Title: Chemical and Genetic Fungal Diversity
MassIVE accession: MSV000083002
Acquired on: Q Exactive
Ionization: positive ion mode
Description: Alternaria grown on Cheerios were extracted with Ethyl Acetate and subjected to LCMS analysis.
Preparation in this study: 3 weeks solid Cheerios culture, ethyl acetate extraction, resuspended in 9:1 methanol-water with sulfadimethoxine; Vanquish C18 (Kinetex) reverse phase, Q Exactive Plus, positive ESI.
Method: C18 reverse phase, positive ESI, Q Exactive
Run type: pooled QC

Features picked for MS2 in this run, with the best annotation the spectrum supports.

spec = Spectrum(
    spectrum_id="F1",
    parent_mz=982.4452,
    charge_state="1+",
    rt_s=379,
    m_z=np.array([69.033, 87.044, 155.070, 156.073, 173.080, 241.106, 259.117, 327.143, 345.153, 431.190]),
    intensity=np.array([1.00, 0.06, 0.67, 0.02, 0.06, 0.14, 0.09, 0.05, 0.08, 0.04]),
    assignment=["C4H5O+", "C4H7O2+", "C8H11O3+", "", "C8H13O4+", "C12H17O5+", "C12H19O6+", "C16H23O7+", "C16H25O8+", ""]
)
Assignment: Likely formula C44H68O23 ([M+NH4]+, ion C44H72NO23+). Confidence 0.92.
Possible structures for C44H68O23 [M+NH4]+ (probability): CC(O)CC(=O)OC(C)CC(=O)OC(C)CC(=O)OC(C)CC(=O)OC(C)CC(=O)OC(C)CC(=O)OC(C)CC(=O)OC(C)CC(=O)OC(C)CC(=O)OC(C)CC(=O)OC(C)CC(=O)O (in silico) 19% | other 81%

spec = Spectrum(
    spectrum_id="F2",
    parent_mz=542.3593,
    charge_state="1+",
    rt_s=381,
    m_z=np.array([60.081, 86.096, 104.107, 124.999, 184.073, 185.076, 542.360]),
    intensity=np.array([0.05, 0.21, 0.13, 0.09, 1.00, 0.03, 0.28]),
    assignment=["C3H10N+", "C5H12N+", "C5H14NO+", "C2H6O4P+", "C5H15NO4P+", "", "C29H53NO6P+ (precursor)"]
)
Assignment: The ion is C29H53NO6P+. Confidence 0.99.
Possible structures for C29H53NO6P [M]+ (probability): CCCCCC=CCC=CCC=CCC=CCCCC(=O)OC(CC)COP(=O)(O)OCC[N+](C)(C)C 10% | CC(CCC(=O)O)C1CCC2C3CCC4CC(OP(=O)(O)OCC[N+](C)(C)C)CCC4(C)C3CCC12C 4% | other 86%

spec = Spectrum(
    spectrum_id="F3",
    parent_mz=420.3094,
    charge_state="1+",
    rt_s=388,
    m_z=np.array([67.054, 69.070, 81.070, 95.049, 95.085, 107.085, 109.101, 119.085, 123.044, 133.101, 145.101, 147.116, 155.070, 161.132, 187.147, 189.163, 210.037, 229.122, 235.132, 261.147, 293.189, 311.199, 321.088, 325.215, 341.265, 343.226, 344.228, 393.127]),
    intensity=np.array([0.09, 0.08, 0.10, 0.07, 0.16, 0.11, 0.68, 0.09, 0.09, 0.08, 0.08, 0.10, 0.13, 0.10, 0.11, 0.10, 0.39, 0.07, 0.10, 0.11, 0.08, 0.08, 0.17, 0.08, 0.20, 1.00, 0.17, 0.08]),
    assignment=["C5H7+", "C5H9+", "C6H9+", "C6H7O+", "C7H11+", "C8H11+", "C8H13+", "C9H11+", "C7H7O2+", "C10H13+", "C11H13+", "C11H15+", "C8H11O3+", "C12H17+", "C14H19+", "C14H21+", "", "C15H17O2+ loss of C10H25NO2", "C14H19O3+ loss of C11H23NO", "C16H21O3+ loss of C9H21NO", "", "", "", "C22H29O2+ loss of C3H13NO2", "", "C22H31O3+ loss of C3H11NO", "", ""]
)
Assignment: Likely formula C25H38O4 ([M+NH4]+, ion C25H42NO4+). Confidence 0.92.

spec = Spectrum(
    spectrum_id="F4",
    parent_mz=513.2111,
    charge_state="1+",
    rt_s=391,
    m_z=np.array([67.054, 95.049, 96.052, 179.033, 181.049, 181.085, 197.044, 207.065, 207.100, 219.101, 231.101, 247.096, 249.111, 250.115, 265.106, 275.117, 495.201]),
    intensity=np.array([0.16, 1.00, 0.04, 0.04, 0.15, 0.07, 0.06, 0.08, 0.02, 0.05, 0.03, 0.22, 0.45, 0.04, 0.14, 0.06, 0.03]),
    assignment=["C5H7+", "C6H7O+", "", "", "C9H9O4+", "C10H13O3+", "C9H9O5+", "C11H11O4+", "", "C13H15O3+", "", "C14H15O4+", "C14H17O4+", "", "C14H17O5+", "", ""]
)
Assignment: The ion is C28H33O9+. Confidence 1.00.
Possible structures for C28H32O9 [M+H]+ (probability): Bisvertinolone, CC=CC=CC(=O)C1=C(O)C2(C)C3C(C(=O)C=CC=CC)=C(O)C(C)=C(O)C3(C)OC2(O)C(C)(O)C1=O 30% | other 70%

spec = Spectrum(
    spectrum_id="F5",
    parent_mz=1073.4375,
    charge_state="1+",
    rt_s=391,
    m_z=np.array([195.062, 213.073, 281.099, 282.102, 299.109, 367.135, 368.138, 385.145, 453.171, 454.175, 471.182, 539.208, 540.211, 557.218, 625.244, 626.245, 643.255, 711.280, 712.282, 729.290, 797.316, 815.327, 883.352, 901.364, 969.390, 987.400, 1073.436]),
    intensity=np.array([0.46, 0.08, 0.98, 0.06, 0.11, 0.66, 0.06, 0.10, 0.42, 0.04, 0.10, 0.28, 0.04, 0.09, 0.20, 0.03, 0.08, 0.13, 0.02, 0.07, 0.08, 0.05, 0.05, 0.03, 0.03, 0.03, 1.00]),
    assignment=["C8H12NaO4+", "C8H14NaO5+", "C12H18NaO6+", "", "C12H20NaO7+", "C16H24NaO8+", "", "C16H26NaO9+", "C20H30NaO10+", "", "C20H32NaO11+", "", "", "", "C28H42NaO14+", "", "C28H44NaO15+", "C32H48NaO16+", "", "C32H50NaO17+", "C36H54NaO18+", "C36H56NaO19+", "C40H60NaO20+ loss of C8H14O5", "", "", "", "C48H74NaO25+ (precursor)"]
)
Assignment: Likely formula C48H74O25 ([M+Na]+, ion C48H74NaO25+). Class: Carboxylic acids and derivatives. Confidence 0.92.
Possible structures for C48H74O25 [M+Na]+ (probability): CC(O)CC(=O)OC(C)CC(=O)OC(C)CC(=O)OC(C)CC(=O)OC(C)CC(=O)OC(C)CC(=O)OC(C)CC(=O)OC(C)CC(=O)OC(C)CC(=O)OC(C)CC(=O)OC(C)CC(=O)OC(C)CC(=O)O (in silico) 22% | other 78%

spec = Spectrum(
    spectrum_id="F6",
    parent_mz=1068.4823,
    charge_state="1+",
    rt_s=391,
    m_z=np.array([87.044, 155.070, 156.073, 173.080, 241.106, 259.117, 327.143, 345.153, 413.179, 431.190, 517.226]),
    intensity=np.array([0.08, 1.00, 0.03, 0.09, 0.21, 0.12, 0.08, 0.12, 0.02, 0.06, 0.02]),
    assignment=["C4H7O2+", "C8H11O3+", "", "C8H13O4+", "C12H17O5+", "C12H19O6+", "C16H23O7+", "C16H25O8+", "", "C20H31O10+", ""]
)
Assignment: Likely formula C48H74O25 ([M+NH4]+, ion C48H78NO25+). Class: Carboxylic acids and derivatives. Confidence 0.90.
Possible structures for C48H74O25 [M+NH4]+ (probability): CC(O)CC(=O)OC(C)CC(=O)OC(C)CC(=O)OC(C)CC(=O)OC(C)CC(=O)OC(C)CC(=O)OC(C)CC(=O)OC(C)CC(=O)OC(C)CC(=O)OC(C)CC(=O)OC(C)CC(=O)OC(C)CC(=O)O (in silico) 21% | other 79%

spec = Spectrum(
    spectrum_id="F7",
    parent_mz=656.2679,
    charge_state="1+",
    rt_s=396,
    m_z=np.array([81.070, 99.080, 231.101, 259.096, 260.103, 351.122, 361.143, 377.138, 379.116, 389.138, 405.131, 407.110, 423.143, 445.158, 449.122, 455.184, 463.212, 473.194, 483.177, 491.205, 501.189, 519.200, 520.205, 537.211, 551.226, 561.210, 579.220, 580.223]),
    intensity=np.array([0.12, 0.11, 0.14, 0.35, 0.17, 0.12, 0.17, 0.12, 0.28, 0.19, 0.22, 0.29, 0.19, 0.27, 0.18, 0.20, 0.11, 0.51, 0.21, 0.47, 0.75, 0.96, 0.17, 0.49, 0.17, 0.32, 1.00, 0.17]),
    assignment=["C6H9+", "C6H11O+", "C14H15O3+", "C15H15O4+", "C15H16O4+•", "C21H19O5+", "C23H21O4+", "C23H21O5+", "C22H19O6+", "C24H21O5+", "C24H21O6+", "C23H19O7+", "C24H23O7+", "C19H27NO11+•", "C25H21O8+", "", "C28H31O6+ loss of C6H11NO6", "C29H29O6+ loss of C5H13NO6", "", "C29H31O7+ loss of C5H11NO5", "", "C30H31O8+ loss of C4H11NO4", "", "C30H33O9+ loss of C4H9NO3", "C31H35O9+ loss of C3H7NO3", "C32H33O9+ loss of C2H9NO3", "C32H35O10+ loss of C2H7NO2", ""]
)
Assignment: The ion is C34H42NO12+. Confidence 0.99.

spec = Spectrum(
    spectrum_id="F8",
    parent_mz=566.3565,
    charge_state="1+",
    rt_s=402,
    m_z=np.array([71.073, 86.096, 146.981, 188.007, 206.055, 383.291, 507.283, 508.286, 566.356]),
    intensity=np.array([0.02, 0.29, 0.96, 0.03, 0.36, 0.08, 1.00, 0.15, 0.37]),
    assignment=["", "C5H12N+", "C2H5NaO4P+", "", "C5H14NNaO4P+", "", "C26H45NaO6P+ loss of C3H9N", "", "C29H54NNaO6P+ (precursor)"]
)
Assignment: The ion is C29H54NNaO6P+. This ion alone may not settle the call. Confidence 0.95.

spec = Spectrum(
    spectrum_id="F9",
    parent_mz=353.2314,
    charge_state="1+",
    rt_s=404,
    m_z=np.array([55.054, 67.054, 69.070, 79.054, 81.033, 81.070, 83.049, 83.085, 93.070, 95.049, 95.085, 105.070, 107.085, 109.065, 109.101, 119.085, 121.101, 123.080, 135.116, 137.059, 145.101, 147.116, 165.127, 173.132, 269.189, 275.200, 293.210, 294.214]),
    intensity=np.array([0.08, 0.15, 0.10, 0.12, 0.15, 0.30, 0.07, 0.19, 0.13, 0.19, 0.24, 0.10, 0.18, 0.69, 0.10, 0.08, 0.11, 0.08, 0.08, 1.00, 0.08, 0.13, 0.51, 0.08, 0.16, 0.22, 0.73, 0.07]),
    assignment=["C4H7+", "C5H7+", "C5H9+", "C6H7+", "C5H5O+", "C6H9+", "C5H7O+", "C6H11+", "C7H9+", "C6H7O+", "C7H11+", "C8H9+", "C8H11+", "C7H9O+", "C8H13+", "C9H11+", "C9H13+", "C8H11O+", "C10H15+", "C8H9O2+", "C11H13+", "C11H15+", "C11H17O+ loss of C9H16O4", "C13H17+ loss of C7H16O5", "C19H25O+ loss of CH8O4", "C18H27O2+ loss of C2H6O3", "C18H29O3+ loss of C2H4O2", ""]
)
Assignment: Likely formula C20H32O5 ([M+H]+, ion C20H33O5+). Confidence 0.84.

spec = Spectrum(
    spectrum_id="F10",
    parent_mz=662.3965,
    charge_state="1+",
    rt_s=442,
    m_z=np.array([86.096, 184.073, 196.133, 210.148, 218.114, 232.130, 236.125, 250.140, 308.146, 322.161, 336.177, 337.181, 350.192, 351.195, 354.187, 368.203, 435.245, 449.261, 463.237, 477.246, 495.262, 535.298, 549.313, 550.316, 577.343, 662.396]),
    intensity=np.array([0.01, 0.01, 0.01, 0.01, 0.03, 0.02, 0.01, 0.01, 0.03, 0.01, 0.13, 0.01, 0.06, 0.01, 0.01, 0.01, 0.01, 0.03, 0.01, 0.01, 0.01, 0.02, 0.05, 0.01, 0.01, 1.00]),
    assignment=["C5H12N+", "C10H11NNaO+", "C11H18NO2+", "C12H20NO2+", "C11H17NNaO2+", "C12H19NNaO2+", "C11H19NNaO3+", "C12H21NNaO3+", "C14H23NNaO5+", "", "", "", "", "", "", "", "C21H36N2NaO6+", "C22H38N2NaO6+", "", "", "", "C26H44N2NaO8+ loss of C7H13NO", "C27H46N2NaO8+ loss of C6H11NO", "", "C29H50N2NaO8+ loss of C4H7NO", "C33H57N3NaO9+ (precursor)"]
)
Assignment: Likely formula C33H57N3O9 ([M+Na]+, ion C33H57N3NaO9+). Class: Peptidomimetics. Confidence 1.00.
Possible structures for C33H57N3O9 [M+Na]+ (probability): Enniatin B, CC(C)C1OC(=O)C(C(C)C)N(C)C(=O)C(C(C)C)OC(=O)C(C(C)C)N(C)C(=O)C(C(C)C)OC(=O)C(C(C)C)N(C)C1=O 30% | CCC(C)C1OC(=O)C(C(C)C)N(C)C(=O)C(C(C)C)OC(=O)C(C(C)C)N(C)C(=O)C(C(C)C)OC(=O)C(C(C)C)NC1=O 7% | CCC(C)C1OC(=O)C(C(C)C)N(C)C(=O)C(C(C)C)OC(=O)C(C(C)C)NC(=O)C(C(C)C)OC(=O)C(C(C)C)N(C)C1=O 7% | CCC(C)C1OC(=O)C(C(C)C)N(C)C(=O)C(C(C)C)OC(=O)C(C(C)C)N(C)C(=O)C(C(C)C)OC(=O)C(CC)N(C)C1=O (in silico) 3% | other 53%

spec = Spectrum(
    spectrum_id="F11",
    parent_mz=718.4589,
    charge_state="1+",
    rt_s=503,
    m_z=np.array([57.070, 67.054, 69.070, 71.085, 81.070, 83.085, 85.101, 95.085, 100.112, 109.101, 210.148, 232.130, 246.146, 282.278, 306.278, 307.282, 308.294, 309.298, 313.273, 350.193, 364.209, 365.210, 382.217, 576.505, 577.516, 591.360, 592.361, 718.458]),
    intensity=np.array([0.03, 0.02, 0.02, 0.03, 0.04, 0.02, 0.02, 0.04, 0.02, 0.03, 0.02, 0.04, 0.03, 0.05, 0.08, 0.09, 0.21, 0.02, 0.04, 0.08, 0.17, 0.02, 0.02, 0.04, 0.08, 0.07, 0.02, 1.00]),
    assignment=["C4H9+", "C5H7+", "C5H9+", "C5H11+", "C6H9+", "C6H11+", "C6H13+", "C7H11+", "C6H14N+", "C8H13+", "C12H20NO2+", "C12H19NNaO2+", "C13H21NNaO2+", "C18H36NO+", "C20H36NO+", "", "C20H38NO+", "", "C19H37O3+", "C17H29NNaO5+", "C18H31NNaO5+", "", "", "", "", "C30H52N2NaO8+ loss of C7H13NO", "", "C37H65N3NaO9+ (precursor)"]
)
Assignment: Likely formula C37H65N3O9 ([M+Na]+, ion C37H65N3NaO9+). Class: Peptidomimetics. Confidence 0.98.

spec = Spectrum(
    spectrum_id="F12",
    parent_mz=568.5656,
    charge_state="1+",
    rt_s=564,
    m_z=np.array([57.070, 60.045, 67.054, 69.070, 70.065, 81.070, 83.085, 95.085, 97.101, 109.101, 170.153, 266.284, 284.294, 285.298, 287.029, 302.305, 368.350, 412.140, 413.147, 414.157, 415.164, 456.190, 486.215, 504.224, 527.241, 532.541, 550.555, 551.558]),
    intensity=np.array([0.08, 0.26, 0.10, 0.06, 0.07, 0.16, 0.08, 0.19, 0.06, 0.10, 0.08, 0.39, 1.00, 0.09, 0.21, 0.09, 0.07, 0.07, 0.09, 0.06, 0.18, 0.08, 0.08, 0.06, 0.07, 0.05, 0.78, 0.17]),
    assignment=["", "", "", "", "", "", "", "C7H11+", "C7H13+", "C8H13+", "", "C18H36N+", "C18H38NO+", "", "", "C18H40NO2+", "", "", "", "", "", "", "", "", "", "", "C36H72NO2+ loss of H2O", ""]
)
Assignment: Tentative: Cer 36:0;O2 (C36H73NO3, [M+H]+). Only the total of carbons and double bonds is known. Class: ceramide.

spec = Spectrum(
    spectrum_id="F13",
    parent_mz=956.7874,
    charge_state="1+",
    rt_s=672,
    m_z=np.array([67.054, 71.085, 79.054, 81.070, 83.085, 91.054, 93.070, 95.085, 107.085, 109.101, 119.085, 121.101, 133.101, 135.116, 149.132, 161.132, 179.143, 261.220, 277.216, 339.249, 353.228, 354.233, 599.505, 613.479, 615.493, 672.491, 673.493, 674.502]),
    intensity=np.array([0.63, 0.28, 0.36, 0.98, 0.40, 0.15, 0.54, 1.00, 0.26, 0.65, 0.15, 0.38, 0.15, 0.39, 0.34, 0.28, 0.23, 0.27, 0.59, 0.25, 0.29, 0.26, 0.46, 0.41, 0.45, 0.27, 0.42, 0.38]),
    assignment=["C5H7+", "C5H11+", "C6H7+", "C6H9+", "C6H11+", "C7H7+", "C7H9+", "C7H11+", "C8H11+", "C8H13+", "C9H11+", "C9H13+", "C10H13+", "C10H15+", "C11H17+", "C12H17+", "C12H19O+", "C18H29O+", "C18H29O2+", "C18H36NaO4+", "C18H34NaO5+", "C27H30+•", "", "C37H66NaO5+", "C37H68NaO5+", "C39H69NaO7+•", "", ""]
)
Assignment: The ion is C57H107NNaO8+. This ion alone may not settle the call. Confidence 0.96.

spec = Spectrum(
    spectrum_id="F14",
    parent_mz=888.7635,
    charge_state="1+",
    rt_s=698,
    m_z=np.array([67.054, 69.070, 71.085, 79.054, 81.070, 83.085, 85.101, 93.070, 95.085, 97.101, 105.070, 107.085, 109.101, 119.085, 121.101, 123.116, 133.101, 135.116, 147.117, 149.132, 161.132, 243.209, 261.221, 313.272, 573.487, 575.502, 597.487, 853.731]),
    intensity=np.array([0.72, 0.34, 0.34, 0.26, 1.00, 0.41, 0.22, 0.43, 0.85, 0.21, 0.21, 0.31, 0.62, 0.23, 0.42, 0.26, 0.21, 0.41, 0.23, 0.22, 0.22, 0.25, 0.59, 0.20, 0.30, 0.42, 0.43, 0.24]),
    assignment=["C5H7+", "C5H9+", "C5H11+", "C6H7+", "C6H9+", "C6H11+", "C6H13+", "C7H9+", "C7H11+", "C7H13+", "C8H9+", "C8H11+", "C8H13+", "C9H11+", "C9H13+", "C9H15+", "C10H13+", "C10H15+", "C11H15+", "C11H17+", "C12H17+", "", "C18H29O+", "C19H37O3+", "C37H65O4+", "C37H67O4+", "", ""]
)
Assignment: The ion is C55H102NO7+. Confidence 0.97.
